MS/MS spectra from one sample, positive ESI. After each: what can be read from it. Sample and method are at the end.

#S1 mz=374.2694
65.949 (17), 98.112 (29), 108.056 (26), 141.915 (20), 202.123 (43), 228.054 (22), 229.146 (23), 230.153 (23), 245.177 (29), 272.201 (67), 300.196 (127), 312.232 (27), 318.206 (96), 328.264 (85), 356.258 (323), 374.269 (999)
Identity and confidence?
Likely formula C23H35NO3 ([M+H]+, ion C23H36NO3+). Retention time: 927 s.

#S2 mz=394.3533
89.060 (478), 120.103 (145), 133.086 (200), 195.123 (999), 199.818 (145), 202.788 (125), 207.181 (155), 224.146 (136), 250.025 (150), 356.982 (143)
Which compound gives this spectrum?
Likely formula C21H44O5 ([M+NH4]+, ion C21H48NO5+). Class: Organooxygen compounds. Retention time: 932 s.
Ranked candidates for C21H44O5 [M+NH4]+: 2-[2-[2-(2-tridecoxyethoxy)ethoxy]ethoxy]ethanol, CCCCCCCCCCCCCOCCOCCOCCOCCO, p=0.13 | 2-[2-[2-(2-tridecan-7-yloxyethoxy)ethoxy]ethoxy]ethanol, CCCCCCC(CCCCCC)OCCOCCOCCOCCO, p=0.06 | CCCCCCCCCCCC(C)OCCOCCOCCOCCO (in silico), p=0.04 | not listed, p=0.77

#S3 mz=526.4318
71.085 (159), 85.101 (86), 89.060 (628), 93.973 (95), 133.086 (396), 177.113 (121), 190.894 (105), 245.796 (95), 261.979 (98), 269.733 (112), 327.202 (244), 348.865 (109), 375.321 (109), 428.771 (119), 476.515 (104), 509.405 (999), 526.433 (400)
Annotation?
Assigned ions: 509.405 C27H57O8+, 327.202 C14H31O8+, 85.101 C6H13+, 71.085 C5H11+. Likely formula C27H56O8 ([M+NH4]+, ion C27H60NO8+). Class: Organooxygen compounds. Retention time: 935 s.
Ranked candidates for C27H56O8 [M+NH4]+: CCCCCCCCCCCCCOCCOCCOCCOCCOCCOCCOCCO, p=0.32 | CC(C)CCCCCCCCCCOCCOCCOCCOCCOCCOCCOCCO, p=0.08 | not listed, p=0.60

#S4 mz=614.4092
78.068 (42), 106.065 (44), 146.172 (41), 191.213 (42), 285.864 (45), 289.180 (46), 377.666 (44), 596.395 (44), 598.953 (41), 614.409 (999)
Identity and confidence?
No annotation. Retention time: 943 s.

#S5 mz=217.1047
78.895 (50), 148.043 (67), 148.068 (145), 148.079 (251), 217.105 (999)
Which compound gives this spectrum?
Unknown. Retention time: 956 s.

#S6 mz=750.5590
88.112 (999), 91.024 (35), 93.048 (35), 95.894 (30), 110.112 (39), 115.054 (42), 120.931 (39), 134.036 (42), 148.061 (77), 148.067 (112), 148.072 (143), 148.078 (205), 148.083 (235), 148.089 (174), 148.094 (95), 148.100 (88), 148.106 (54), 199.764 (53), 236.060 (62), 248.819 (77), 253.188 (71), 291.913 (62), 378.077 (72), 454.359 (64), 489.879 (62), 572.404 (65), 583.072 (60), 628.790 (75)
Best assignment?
No annotation. Retention time: 1009 s.

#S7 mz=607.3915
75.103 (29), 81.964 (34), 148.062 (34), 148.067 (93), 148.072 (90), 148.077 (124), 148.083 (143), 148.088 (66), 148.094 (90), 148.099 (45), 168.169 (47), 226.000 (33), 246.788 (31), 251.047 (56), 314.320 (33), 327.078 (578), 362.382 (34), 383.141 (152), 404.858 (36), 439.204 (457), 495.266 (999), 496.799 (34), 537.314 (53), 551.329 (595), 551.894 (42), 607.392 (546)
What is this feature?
Likely formula C38H55O4P ([M+H]+, ion C38H56O4P+). Class: Organic phosphoric acids and derivatives. Retention time: 1012 s.
Ranked candidates for C38H55O4P [M+H]+: CC(C)(C)c1ccc(OP(=O)(Oc2ccc(C(C)(C)C)cc2C(C)(C)C)Oc2ccc(C(C)(C)C)cc2C(C)(C)C)cc1 (in silico), p=0.15 | (2-tert-butylphenyl) bis(2,4-ditert-butylphenyl) phosphate, CC(C)(C)c1ccc(OP(=O)(Oc2ccccc2C(C)(C)C)Oc2ccc(C(C)(C)C)cc2C(C)(C)C)c(C(C)(C)C)c1, p=0.14 | not listed, p=0.71

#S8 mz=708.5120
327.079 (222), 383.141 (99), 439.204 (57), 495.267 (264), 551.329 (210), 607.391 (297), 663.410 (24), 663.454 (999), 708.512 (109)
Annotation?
No annotation. Retention time: 1012 s.

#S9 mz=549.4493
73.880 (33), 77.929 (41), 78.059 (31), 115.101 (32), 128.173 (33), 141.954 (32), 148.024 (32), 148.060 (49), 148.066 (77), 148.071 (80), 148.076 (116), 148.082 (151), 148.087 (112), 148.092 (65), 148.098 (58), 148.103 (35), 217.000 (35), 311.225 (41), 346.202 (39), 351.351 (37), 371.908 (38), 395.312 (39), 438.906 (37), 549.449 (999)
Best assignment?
No confident match or formula. Retention time: 1045 s.

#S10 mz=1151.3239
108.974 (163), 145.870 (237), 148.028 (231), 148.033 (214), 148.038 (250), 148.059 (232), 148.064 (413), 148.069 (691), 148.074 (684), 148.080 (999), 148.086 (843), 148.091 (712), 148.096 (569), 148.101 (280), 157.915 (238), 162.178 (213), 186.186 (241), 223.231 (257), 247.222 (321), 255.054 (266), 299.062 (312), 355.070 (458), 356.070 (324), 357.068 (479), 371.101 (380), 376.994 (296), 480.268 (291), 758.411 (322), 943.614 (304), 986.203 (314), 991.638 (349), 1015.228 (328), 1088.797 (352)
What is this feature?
Unknown. Retention time: 1052 s.

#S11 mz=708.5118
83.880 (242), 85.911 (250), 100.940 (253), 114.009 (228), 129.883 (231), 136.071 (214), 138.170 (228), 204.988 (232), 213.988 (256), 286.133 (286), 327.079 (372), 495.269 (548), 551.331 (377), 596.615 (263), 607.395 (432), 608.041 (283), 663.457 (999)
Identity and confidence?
Not annotated. Retention time: 1064 s.

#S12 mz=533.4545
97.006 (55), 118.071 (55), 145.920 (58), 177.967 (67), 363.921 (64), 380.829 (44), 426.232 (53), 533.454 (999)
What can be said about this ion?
Unknown. Retention time: 1074 s.

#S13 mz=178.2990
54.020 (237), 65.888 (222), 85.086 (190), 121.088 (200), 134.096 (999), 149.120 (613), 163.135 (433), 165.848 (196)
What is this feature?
Unassigned. Retention time: 1115 s.

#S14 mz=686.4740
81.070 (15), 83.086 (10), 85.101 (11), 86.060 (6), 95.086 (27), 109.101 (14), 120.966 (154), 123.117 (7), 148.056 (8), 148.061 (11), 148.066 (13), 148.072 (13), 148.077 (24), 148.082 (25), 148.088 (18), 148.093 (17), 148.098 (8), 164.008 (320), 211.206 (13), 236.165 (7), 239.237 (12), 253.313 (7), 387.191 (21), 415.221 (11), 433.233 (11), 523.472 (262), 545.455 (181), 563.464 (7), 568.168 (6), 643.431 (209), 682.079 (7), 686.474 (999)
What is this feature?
Likely formula C35H70NO8P ([M+Na]+, ion C35H70NNaO8P+). Class: Glycerophospholipids. Retention time: 1141 s.

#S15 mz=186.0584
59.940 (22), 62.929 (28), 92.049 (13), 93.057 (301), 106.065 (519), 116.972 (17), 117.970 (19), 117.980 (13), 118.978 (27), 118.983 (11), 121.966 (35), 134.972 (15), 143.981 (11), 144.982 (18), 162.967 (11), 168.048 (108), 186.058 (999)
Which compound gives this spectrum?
Likely formula C8H11NO2S ([M+H]+, ion C8H12NO2S+). Class: Pyridines and derivatives. Retention time: 1148 s.
Ranked candidates for C8H11NO2S [M+H]+: 3-(2-methylsulfonylethyl)pyridine, CS(=O)(=O)CCc1cccnc1, p=0.10 | not listed, p=0.90

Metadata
Organism: Escherichia coli
Acquired on: Orbitrap Fusion Lumos
Preparation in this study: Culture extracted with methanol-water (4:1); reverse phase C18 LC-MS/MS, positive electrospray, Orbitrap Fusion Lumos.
This injection: method: C18 reverse phase, positive ESI, Orbitrap Fusion Lumos; genotype: expressing Bifidobacterium bile salt hydrolase; bile acid set: conjugated (TG); extract: methanol-water (4:1); treatment: untreated; material: bacterial culture; strain: BL21(DE3)
Study: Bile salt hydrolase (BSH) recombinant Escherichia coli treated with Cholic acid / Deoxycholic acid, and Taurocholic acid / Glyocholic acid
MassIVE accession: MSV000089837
